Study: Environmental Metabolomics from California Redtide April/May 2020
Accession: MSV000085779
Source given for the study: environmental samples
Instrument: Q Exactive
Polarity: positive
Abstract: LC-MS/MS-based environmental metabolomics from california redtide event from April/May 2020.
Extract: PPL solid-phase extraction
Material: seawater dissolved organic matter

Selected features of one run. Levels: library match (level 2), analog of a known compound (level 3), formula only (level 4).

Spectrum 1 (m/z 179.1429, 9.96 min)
[79.0548, 1] [C6H7+],[81.0705, 2] [C6H9+],[83.0860, 1] [C6H11+],[85.0652, 1],[91.0547, 2] [C7H7+],[93.0704, 2] [C7H9+],[95.0499, 1] [C6H7O+],[95.0860, 3] [C7H11+],[105.0702, 3] [C8H9+],[107.0859, 7] [C8H11+],[109.0651, 5] [C7H9O+],[109.1015, 3] [C8H13+],[119.0858, 3] [C9H11+],[121.1014, 16] [C9H13+],[123.0806, 14] [C8H11O+],[123.1170, 8] [C9H15+],[133.0648, 1],[133.1013, 3] [C10H13+],[135.0806, 1] [C9H11O+],[135.1168, 1] [C10H15+],[137.0597, 1],[137.0962, 5] [C9H13O+],[137.1325, 1] [C10H17+],[151.1119, 1] [C10H15O+],[151.1485, 1] [C11H19+],[161.0959, 1],[161.1326, 2] [C12H17+],[179.1429, 100] [C12H19O+ precursor]
Assignment: Ion formula C12H19O+; adduct and structure open. (p = 1.00)

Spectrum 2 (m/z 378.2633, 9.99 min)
[79.0548, 74] [C6H7+],[81.0705, 100] [C6H9+],[85.0290, 25] [C4H5O2+],[91.0548, 86] [C7H7+],[93.0704, 73] [C7H9+],[95.0496, 29] [C6H7O+],[95.0860, 69] [C7H11+],[105.0702, 78] [C8H9+],[107.0860, 55] [C8H11+],[109.0651, 29] [C7H9O+],[109.1015, 43] [C8H13+],[117.0701, 72] [C9H9+],[119.0858, 65] [C9H11+],[121.0650, 23] [C8H9O+],[121.1014, 46] [C9H13+],[124.0065, 49],[129.0699, 53] [C10H9+],[131.0857, 82] [C10H11+],[133.1012, 67] [C10H13+],[141.0697, 36] [C11H9+],[143.0706, 32] [C7H11O3+],[143.0855, 69] [C11H11+],[145.1013, 55] [C11H13+],[147.1168, 32] [C11H15+],[155.0854, 37] [C12H11+],[157.1012, 80] [C12H13+],[159.1166, 41] [C12H15+],[169.1010, 40] [C13H13+],[171.1169, 32] [C13H15+],[173.1328, 34] [C13H17+],[181.1008, 33] [C14H13+],[183.1170, 33] [C14H15+],[185.1326, 24] [C14H17+],[283.1698, 34] [C19H23O2+],[315.1961, 28] [C20H27O3+],[325.2161, 23] [C22H29O2+]
Assignment: Ion C22H36NO4+, likely [M+NH4]+ of C22H32O4; structure open. (p = 0.96).
Chance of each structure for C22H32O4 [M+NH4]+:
  Iloprost, CC#CCC(C)C(O)C=CC1C(O)CC2CC(=CCCCC(=O)O)CC21 48%
  not listed 52%

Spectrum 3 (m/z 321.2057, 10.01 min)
[79.0549, 8] [C6H7+],[81.0705, 12] [C6H9+],[91.0548, 8] [C7H7+],[93.0705, 9] [C7H9+],[95.0498, 6] [C6H7O+],[95.0861, 12] [C7H11+],[97.0290, 12],[105.0703, 12] [C8H9+],[107.0858, 12] [C8H11+],[109.0652, 8] [C7H9O+],[109.1016, 8] [C8H13+],[117.0702, 7] [C9H9+],[119.0858, 10] [C9H11+],[121.0650, 9] [C8H9O+],[121.1015, 9] [C9H13+],[123.0805, 6] [C8H11O+],[129.0702, 7] [C10H9+],[131.0857, 9] [C10H11+],[133.1014, 9] [C10H13+],[135.0804, 9] [C9H11O+],[135.1168, 7] [C10H15+],[137.0594, 7] [C8H9O2+],[143.0855, 7] [C11H11+],[145.1012, 8] [C11H13+],[157.1013, 8] [C12H13+],[159.1169, 7] [C12H15+],[163.1119, 6] [C11H15O+],[169.1018, 6],[171.1170, 6] [C13H15+],[191.1431, 23] [C13H19O+],[205.1228, 8] [C13H17O2+],[211.1488, 6],[219.1380, 100] [C14H19O2+],[289.1799, 9],[303.1957, 9] [C19H27O3+],[321.2055, 45] [C19H29O4+ precursor]
Assignment: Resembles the [M+H-H2O]+ spectrum of FA 18:4+1O (CCC=CCC1C(=O)C=CC1CCCCCCCC(=O)O, m/z 275.2006); the precursor differs by +CH2O2. That gives C19H29O4+. The scaffold is a hypothesis.

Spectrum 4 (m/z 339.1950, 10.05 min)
[79.0549, 54] [C6H7+],[81.0706, 58] [C6H9+],[91.0548, 68] [C7H7+],[93.0704, 70] [C7H9+],[95.0497, 35] [C6H7O+],[95.0859, 40] [C7H11+],[105.0703, 80] [C8H9+],[107.0496, 28] [C7H7O+],[107.0859, 50] [C8H11+],[109.0652, 41] [C7H9O+],[109.1015, 37],[117.0701, 56] [C9H9+],[119.0857, 47] [C9H11+],[121.0651, 25] [C8H9O+],[121.1016, 30] [C9H13+],[129.0701, 47] [C10H9+],[131.0858, 71] [C10H11+],[133.0650, 31] [C9H9O+],[133.1013, 34] [C10H13+],[135.0806, 40] [C9H11O+],[141.0698, 29] [C11H9+],[143.0856, 47] [C11H11+],[145.1012, 45] [C11H13+],[147.0804, 29] [C10H11O+],[147.1168, 32] [C11H15+],[155.0855, 43] [C12H11+],[157.1010, 32] [C12H13+],[159.0807, 25] [C11H11O+],[167.0854, 30] [C13H11+],[169.1010, 34] [C13H13+],[173.0964, 29] [C12H13O+],[181.1014, 32],[183.1167, 32] [C14H15+],[211.1118, 64] [C15H15O+],[321.1861, 41] [C22H25O2+],[339.1942, 100] [C22H27O3+ precursor]
Assignment: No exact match. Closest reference: Etonogestrel, C#CC1(O)CCC2C3CC=C4CC(=O)CCC4C3C(=C)CC21CC ([M+H]+ 325.2162), shifted by +13.9793 (+O -H2). So [M+H]+ of C22H26O3. The formula is firmer than the structure.

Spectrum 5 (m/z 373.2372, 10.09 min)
[79.0548, 53] [C6H7+],[81.0704, 69] [C6H9+],[91.0547, 66] [C7H7+],[93.0704, 70] [C7H9+],[95.0496, 42] [C6H7O+],[95.0860, 46] [C7H11+],[105.0703, 78] [C8H9+],[107.0496, 27] [C7H7O+],[107.0859, 48] [C8H11+],[109.0653, 40] [C7H9O+],[109.1014, 35] [C8H13+],[117.0700, 44] [C9H9+],[119.0858, 55] [C9H11+],[121.1015, 36] [C9H13+],[123.0806, 28] [C8H11O+],[129.0699, 46] [C10H9+],[131.0856, 64] [C10H11+],[133.0651, 30] [C9H9O+],[133.1013, 67] [C10H13+],[135.0805, 37] [C9H11O+],[137.0962, 34] [C9H13O+],[143.0856, 40] [C11H11+],[145.1013, 38] [C11H13+],[147.0804, 54] [C10H11O+],[147.1166, 35] [C11H15+],[149.0960, 33] [C10H13O+],[155.0856, 31] [C12H11+],[157.1011, 45] [C12H13+],[159.0803, 31] [C11H11O+],[161.0958, 30] [C11H13O+],[169.1009, 35] [C13H13+],[171.1162, 31] [C13H15+],[183.1169, 28] [C14H15+],[257.1535, 49] [C17H21O2+],[337.1779, 62],[373.2361, 100] [C23H33O4+ precursor]
Assignment: Ion C23H33O4+, likely [M+H]+ of C23H32O4; structure open. (p = 0.80).
Chance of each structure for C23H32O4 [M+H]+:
  Prorenoate, CC12CCC(=O)C=C1C1CC1C1C2CCC2(C)C1CCC2(O)CCC(=O)O 16%
  CCC=CCC(O)C=CC=CCC=CC=CC(C=O)CC=CCCOC=O 6%
  not listed 78%

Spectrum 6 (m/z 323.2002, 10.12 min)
[79.0549, 52] [C6H7+],[81.0705, 60] [C6H9+],[91.0548, 83] [C7H7+],[93.0704, 75] [C7H9+],[95.0496, 34] [C6H7O+],[95.0860, 62] [C7H11+],[105.0702, 80] [C8H9+],[107.0858, 51] [C8H11+],[109.1015, 36] [C8H13+],[117.0701, 69] [C9H9+],[119.0858, 54] [C9H11+],[121.0650, 33] [C8H9O+],[121.1014, 45] [C9H13+],[129.0701, 58] [C10H9+],[131.0491, 31] [C9H7O+],[131.0858, 69] [C10H11+],[133.0650, 36] [C9H9O+],[133.1012, 49] [C10H13+],[135.0806, 34] [C9H11O+],[143.0858, 50] [C11H11+],[145.1012, 64] [C11H13+],[147.0805, 35] [C10H11O+],[147.1170, 32] [C11H15+],[149.0962, 33] [C10H13O+],[155.0854, 37] [C12H11+],[157.1013, 59] [C12H13+],[161.0961, 38] [C11H13O+],[167.0852, 29] [C13H11+],[171.1165, 44] [C13H15+],[173.0963, 38] [C12H13O+],[175.1117, 41] [C12H15O+],[195.1172, 31] [C15H15+],[213.1278, 38] [C15H17O+],[291.1595, 33],[291.1957, 33],[323.2002, 100] [C22H27O2+ precursor]
Assignment: Ion formula C22H27O2+; adduct and structure open. (p = 1.00)

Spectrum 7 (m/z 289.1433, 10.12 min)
[79.0548, 14] [C6H7+],[81.0706, 16] [C6H9+],[91.0547, 20] [C7H7+],[93.0704, 22] [C7H9+],[95.0497, 14] [C6H7O+],[95.0861, 21] [C7H11+],[105.0703, 23] [C8H9+],[107.0495, 13] [C7H7O+],[107.0859, 19] [C8H11+],[109.0652, 14] [C7H9O+],[109.1015, 18] [C8H13+],[117.0701, 18] [C9H9+],[119.0858, 21] [C9H11+],[121.0285, 13] [C7H5O2+],[121.1014, 19] [C9H13+],[131.0857, 23] [C10H11+],[133.1012, 25] [C10H13+],[143.0855, 13] [C11H11+],[145.1011, 29] [C11H13+],[157.1011, 14] [C12H13+],[159.0806, 26] [C11H11O+],[159.1167, 17] [C12H15+],[173.0961, 64] [C12H13O+],[173.1321, 14] [C13H17+],[183.1173, 13] [C14H15+],[187.1119, 19] [C13H15O+],[201.0913, 13] [C13H13O2+],[201.1275, 100] [C14H17O+],[215.1431, 24] [C15H19O+],[230.1304, 17] [C15H18O2+•],[243.1379, 69] [C16H19O2+],[247.1324, 14] [C15H19O3+],[257.1172, 15] [C16H17O3+],[271.1336, 13] [C17H19O3+],[271.1696, 28],[289.1439, 87] [C17H21O4+ precursor]
Assignment: Ion formula C17H21O4+; adduct and structure open. (p = 0.99)

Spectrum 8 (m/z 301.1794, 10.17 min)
[79.0549, 25] [C6H7+],[81.0705, 19] [C6H9+],[91.0547, 19] [C7H7+],[93.0704, 25] [C7H9+],[95.0497, 11] [C6H7O+],[95.0860, 12] [C7H11+],[105.0702, 19] [C8H9+],[107.0495, 17] [C7H7O+],[107.0858, 16] [C8H11+],[109.0652, 12] [C7H9O+],[117.0702, 32] [C9H9+],[119.0857, 19] [C9H11+],[121.0650, 23] [C8H9O+],[121.1013, 11] [C9H13+],[129.0701, 13] [C10H9+],[131.0857, 21] [C10H11+],[133.0649, 12] [C9H9O+],[133.1011, 13] [C10H13+],[143.0856, 14] [C11H11+],[145.0649, 13] [C10H9O+],[145.1012, 26] [C11H13+],[149.0963, 12] [C10H13O+],[155.0855, 13] [C12H11+],[157.1012, 14] [C12H13+],[161.0962, 13] [C11H13O+],[167.0854, 12] [C13H11+],[173.0962, 100] [C12H13O+],[177.1276, 15] [C12H17O+],[181.1011, 10] [C14H13+],[185.0962, 11] [C13H13O+],[223.1478, 11] [C17H19+],[227.1429, 11] [C16H19O+],[241.1591, 11] [C17H21O+],[251.1426, 12] [C18H19O+],[269.1536, 24] [C18H21O2+],[301.1800, 27] [C19H25O3+ precursor]
Assignment: Ion formula C19H25O3+; adduct and structure open. (p = 1.00)

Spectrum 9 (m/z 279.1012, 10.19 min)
[81.0705, 3],[93.0704, 2],[95.0860, 3],[105.0337, 2],[105.0700, 1],[107.0860, 2],[109.1015, 3],[119.0858, 2],[121.1013, 2],[123.1171, 2],[135.1169, 2],[137.0960, 2],[145.0286, 2],[145.1012, 2],[149.0233, 2],[149.0961, 2],[152.0619, 2],[159.1169, 2],[163.1118, 2],[165.0697, 3],[167.0855, 51] [C13H11+],[173.1328, 2],[177.0698, 5] [C14H9+],[178.0777, 5],[179.0856, 8] [C14H11+],[181.0647, 1],[194.0722, 2],[195.0805, 50] [C14H11O+],[205.0634, 6],[219.0570, 4],[219.1741, 2],[223.0753, 100] [C15H11O2+],[233.0596, 21] [C16H9O2+],[247.1692, 3],[251.0702, 62] [C16H11O3+],[261.2221, 1]
Assignment: Ion formula C18H15O3+; adduct and structure open. (p = 1.00)

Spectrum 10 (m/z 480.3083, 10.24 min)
[79.0549, 3],[81.0706, 10] [C6H9+],[83.0862, 6] [C6H11+],[91.0548, 3],[93.0706, 6] [C7H9+],[95.0495, 2],[95.0860, 11] [C7H11+],[97.0653, 3],[97.1015, 5] [C7H13+],[98.9845, 2],[104.1075, 5],[105.0702, 4],[107.0859, 4] [C8H11+],[109.0650, 2],[109.1016, 8] [C8H13+],[111.1172, 2],[119.0855, 3],[121.1014, 6] [C9H13+],[123.1169, 3],[129.0701, 2],[131.0859, 3],[133.1010, 3],[135.1168, 4] [C10H15+],[147.0804, 2],[149.1324, 2],[155.0104, 7] [C3H8O5P+],[157.1011, 2],[159.1170, 2],[216.0637, 2],[247.2421, 2],[265.2533, 5] [C18H33O+],[308.2947, 11] [C20H38NO+],[339.2894, 100] [C21H39O3+],[419.2545, 2],[462.2990, 2],[480.3011, 4]
Assignment: LPE 18:1, C23H46NO7P, [M+H]+; lysophosphatidylethanolamine by its class-specific fragments.

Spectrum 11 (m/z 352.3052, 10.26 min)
[81.0702, 1],[83.0860, 1],[85.1017, 15] [C6H13+],[89.0602, 92],[91.0547, 2],[93.0703, 1],[95.0861, 1],[107.0707, 7] [C4H11O3+],[107.0857, 1],[109.1016, 1],[119.0861, 2],[133.0860, 52],[147.0804, 1],[151.0965, 11] [C6H15O4+],[177.1123, 11],[195.1227, 100] [C8H19O5+],[335.2789, 18] [C18H39O5+]
Assignment: Ion C18H42NO5+, likely [M+NH4]+ of C18H38O5; structure open. Likely class: Organooxygen compounds. (p = 0.98).
Chance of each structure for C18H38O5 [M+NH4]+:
  2-[2-[2-(2-decoxyethoxy)ethoxy]ethoxy]ethanol, CCCCCCCCCCOCCOCCOCCOCCO 37%
  2-[2-[2-[2-(8-methylnonoxy)ethoxy]ethoxy]ethoxy]ethanol, CC(C)CCCCCCCOCCOCCOCCOCCO 5%
  not listed 58%

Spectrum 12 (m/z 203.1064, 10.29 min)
[79.0549, 3],[81.0704, 1],[91.0547, 3],[93.0704, 3],[95.0496, 2],[95.0860, 1],[97.0652, 1],[105.0702, 6] [C8H9+],[109.0651, 1],[117.0701, 5] [C9H9+],[119.0857, 3],[121.0650, 3],[129.0700, 1],[131.0856, 2],[133.0650, 2],[133.1012, 8] [C10H13+],[142.0776, 1],[143.0856, 3],[145.1011, 4],[146.0725, 2],[147.0804, 3],[147.1167, 2],[157.1012, 3],[159.1167, 1],[160.0885, 2],[161.0960, 100] [C11H13O+],[170.1089, 1],[175.0767, 1],[175.1117, 20] [C12H15O+],[185.1325, 3],[203.1066, 54] [C13H15O2+ precursor]
Assignment: Ion formula C13H15O2+; adduct and structure open. (p = 1.00)

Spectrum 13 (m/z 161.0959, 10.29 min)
[79.0550, 1] [C6H7+],[91.0547, 6] [C7H7+],[93.0704, 2] [C7H9+],[95.0497, 1] [C6H7O+],[103.0547, 1] [C8H7+],[105.0702, 24] [C8H9+],[107.0494, 1] [C7H7O+],[107.0858, 1] [C8H11+],[115.0544, 1] [C9H7+],[117.0701, 1] [C9H9+],[118.0780, 1],[119.0857, 2] [C9H11+],[121.0650, 3] [C8H9O+],[128.0623, 2],[131.0490, 1] [C9H7O+],[131.0857, 3] [C10H11+],[133.0651, 3],[133.1013, 22] [C10H13+],[143.0857, 1] [C11H11+],[145.0647, 1] [C10H9O+],[146.0726, 8] [C10H10O+•],[161.0961, 100] [C11H13O+ precursor]
Assignment: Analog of 4-Phenyl-3-buten-2-one (CC(=O)C=Cc1ccccc1); mass difference +14.0157, +CH2. That gives C11H12O ([M+H]+). Likely change: one more CH2 (methylated form or homolog). The scaffold is a hypothesis. Possibly an in-source product of 12.

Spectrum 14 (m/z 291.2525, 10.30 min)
[79.0548, 3],[81.0705, 6] [C6H9+],[83.0860, 4] [C6H11+],[85.1018, 25] [C6H13+],[89.0603, 100],[91.0546, 4] [C7H7+],[93.0704, 5] [C7H9+],[95.0496, 4],[95.0860, 5] [C7H11+],[105.0703, 3],[107.0707, 5] [C4H11O3+],[107.0860, 6] [C8H11+],[109.1015, 6] [C8H13+],[117.0704, 3],[119.0857, 4] [C9H11+],[121.0653, 3],[121.1013, 4],[123.0804, 3],[129.0700, 3],[131.0856, 4],[133.0861, 18],[133.1011, 5] [C10H13+],[135.0806, 3],[135.1171, 3],[143.0860, 4],[145.1015, 5],[147.1172, 4],[149.0959, 3],[151.0965, 39] [C6H15O4+],[157.1017, 3],[159.1169, 3],[175.1119, 3],[231.1380, 3],[233.1522, 3],[255.1739, 3],[273.1854, 6]
Assignment: Ion C16H35O4+, likely [M+H]+ of C16H34O4; structure open. (p = 0.93).
Chance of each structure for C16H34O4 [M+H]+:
  2-[2-(2-decoxyethoxy)ethoxy]ethanol, CCCCCCCCCCOCCOCCOCCO 30%
  2-[2-[2-(8-methylnonoxy)ethoxy]ethoxy]ethanol, CC(C)CCCCCCCOCCOCCOCCO 16%
  2-[2-[2-(7-methylnonoxy)ethoxy]ethoxy]ethanol, CCC(C)CCCCCCOCCOCCOCCO 6%
  2-[2-[2-(3-methylnonoxy)ethoxy]ethoxy]ethanol, CCCCCCC(C)CCOCCOCCOCCO 6%
  not listed 42%

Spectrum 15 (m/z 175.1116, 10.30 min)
[79.0546, 2] [C6H7+],[81.0340, 1] [C5H5O+],[81.0704, 2] [C6H9+],[83.0497, 1] [C5H7O+],[86.9405, 1],[91.0547, 6] [C7H7+],[92.9006, 1],[93.0703, 2] [C7H9+],[95.0494, 1] [C6H7O+],[95.0855, 1] [C7H11+],[105.0703, 11] [C8H9+],[107.0493, 1] [C7H7O+],[115.0542, 1] [C9H7+],[117.0699, 1] [C9H9+],[119.0490, 1] [C8H7O+],[119.0858, 18] [C9H11+],[121.0649, 5] [C8H9O+],[129.0698, 5] [C10H9+],[131.0855, 2] [C10H11+],[133.0650, 6] [C9H9O+],[133.1014, 12] [C10H13+],[133.9285, 1],[134.0600, 3],[135.0803, 2] [C9H11O+],[142.0779, 6] [C11H10+•],[145.0651, 2] [C10H9O+],[145.1010, 1] [C11H13+],[146.0728, 4] [C10H10O+•],[147.0806, 12] [C10H11O+],[147.1169, 8] [C11H15+],[151.9380, 3],[157.1013, 7] [C12H13+],[159.0799, 1] [C11H11O+],[160.0883, 14] [C11H12O+•],[173.0960, 1],[175.1117, 100] [C12H15O+ precursor]
Assignment: Ion formula C12H15O+; adduct and structure open. (p = 1.00) Possibly an in-source product of 12.

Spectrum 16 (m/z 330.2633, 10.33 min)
[76.0400, 100] [C2H6NO2+],[79.0548, 5] [C6H7+],[81.0705, 18] [C6H9+],[83.0862, 14] [C6H11+],[85.0653, 3],[85.1018, 3] [C6H13+],[91.0547, 5],[93.0705, 10] [C7H9+],[95.0497, 3],[95.0860, 14] [C7H11+],[97.0652, 7] [C6H9O+],[97.1016, 14] [C7H13+],[105.0702, 3],[107.0859, 8] [C8H11+],[109.1016, 12] [C8H13+],[111.0808, 3] [C7H11O+],[111.1172, 4] [C8H15+],[119.0856, 3],[121.1014, 17] [C9H13+],[123.0807, 3],[123.1170, 7] [C9H15+],[125.0966, 3],[131.0855, 4],[133.1012, 2],[135.1169, 13] [C10H15+],[137.1328, 3] [C10H17+],[143.0858, 2],[149.1325, 7] [C11H17+],[163.1477, 7] [C12H19+],[171.0142, 3],[219.2108, 10] [C16H27+],[237.2211, 7] [C16H29O+],[266.2488, 3] [C17H32NO+],[281.2109, 2],[312.1681, 2],[312.2537, 36] [C18H34NO3+]
Assignment: Neutral formula C18H35NO4 ([M+H]+); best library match 3-hydroxyhexadecanoyl glycine, SMILES C(CCCCC)CCCCCCCC(O)CC(=O)NCC(=O)O. The spectrum does not place double bonds or branches. Class: Organic acids and derivatives / Carboxylic acids and derivatives.

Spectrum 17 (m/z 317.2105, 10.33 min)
[79.0549, 21] [C6H7+],[81.0705, 28] [C6H9+],[91.0548, 24] [C7H7+],[93.0705, 21] [C7H9+],[95.0497, 14] [C6H7O+],[95.0861, 24] [C7H11+],[105.0704, 19] [C8H9+],[107.0497, 19] [C7H7O+],[107.0859, 27] [C8H11+],[109.0653, 21] [C7H9O+],[109.1017, 17] [C8H13+],[117.0703, 19] [C9H9+],[119.0859, 23] [C9H11+],[121.0652, 12] [C8H9O+],[121.1014, 22] [C9H13+],[123.0807, 13] [C8H11O+],[129.0701, 15] [C10H9+],[131.0858, 25] [C10H11+],[133.1013, 21] [C10H13+],[135.0442, 21] [C8H7O2+],[135.0806, 18] [C9H11O+],[143.0857, 16] [C11H11+],[145.1014, 21] [C11H13+],[147.1166, 13] [C11H15+],[149.0600, 18] [C9H9O2+],[149.0962, 20] [C10H13O+],[157.1014, 14] [C12H13+],[159.1170, 26] [C12H15+],[169.1014, 13] [C13H13+],[171.1167, 15] [C13H15+],[177.0912, 15] [C11H13O2+],[183.1170, 13] [C14H15+],[257.1536, 100] [C17H21O2+],[271.2057, 18] [C19H27O+],[299.2004, 34] [C20H27O2+],[317.2107, 68] [C20H29O3+ precursor]
Assignment: Ion formula C20H29O3+; adduct and structure open. (p = 1.00)

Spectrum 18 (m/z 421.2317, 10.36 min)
[120.9661, 1],[141.0885, 2] [C6H14NaO2+],[146.9818, 32] [C2H5NaO4P+],[203.0443, 5] [C6H13NaO4P+],[221.0549, 10] [C6H15NaO5P+],[321.1436, 29] [C12H27NaO6P+],[421.2325, 100] [C18H39NaO7P+ precursor]
Assignment: Ion C18H39NaO7P+, likely [M+Na]+ of C18H39O7P; structure open. Likely class: Organic phosphoric acids and derivatives. (p = 1.00).
Chance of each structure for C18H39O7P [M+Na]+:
  Tri(butoxyethyl)phosphate, CCCCOCCOP(=O)(OCCOCCCC)OCCOCCCC 17%
  not listed 83%
